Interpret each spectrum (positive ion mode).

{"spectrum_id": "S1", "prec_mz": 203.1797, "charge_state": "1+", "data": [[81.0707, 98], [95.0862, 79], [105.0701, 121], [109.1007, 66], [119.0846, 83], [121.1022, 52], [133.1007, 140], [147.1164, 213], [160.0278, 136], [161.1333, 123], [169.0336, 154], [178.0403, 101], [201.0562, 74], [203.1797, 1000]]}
The ion is C15H23+. (p = 1.00). RT = 272 s.
Fragment ions: 203.1797 C15H23+ precursor; 161.1333 C12H17+ (loss of C3H6); 147.1164 C11H15+ (loss of C4H8); 133.1007 C10H13+ (loss of C5H10); 121.1022 C9H13+ (loss of C6H10); 109.1007 C8H13+ (loss of C7H10); 105.0701 C8H9+ (loss of C7H14); 95.0862 C7H11+; 81.0707 C6H9+

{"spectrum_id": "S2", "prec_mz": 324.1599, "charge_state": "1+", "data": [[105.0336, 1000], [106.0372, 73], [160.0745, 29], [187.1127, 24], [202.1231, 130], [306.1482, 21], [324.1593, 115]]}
Tentative composition C20H22NO3+. (p = 0.52). RT = 269 s.
Fragment ions: 324.1593 C20H22NO3+ precursor; 202.1231 C13H16NO+; 105.0336 C7H5O+

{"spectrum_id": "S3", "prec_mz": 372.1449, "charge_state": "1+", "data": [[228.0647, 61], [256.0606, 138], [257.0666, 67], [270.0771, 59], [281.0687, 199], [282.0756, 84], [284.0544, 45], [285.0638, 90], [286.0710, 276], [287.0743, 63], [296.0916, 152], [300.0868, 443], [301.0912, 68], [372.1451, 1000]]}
Likely formula C20H21NO6 ([M+H]+, ion C20H22NO6+). (p = 0.99). RT = 273 s.
Fragment ions: 372.1451 C20H22NO6+ precursor; 300.0868 C16H14NO5+ (loss of C4H8O); 296.0916 C17H14NO4+ (loss of C3H8O2); 286.0710 C15H12NO5+ (loss of C5H10O); 285.0638 C15H11NO5+•; 284.0544 C15H10NO5+ (loss of C5H12O); 282.0756 C16H12NO4+ (loss of C4H10O2); 281.0687 C16H11NO4+•; 270.0771 C15H12NO4+; 256.0606 C14H10NO4+

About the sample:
Species: Citrus sinensis
Acquired on: maXis 4G
Preparation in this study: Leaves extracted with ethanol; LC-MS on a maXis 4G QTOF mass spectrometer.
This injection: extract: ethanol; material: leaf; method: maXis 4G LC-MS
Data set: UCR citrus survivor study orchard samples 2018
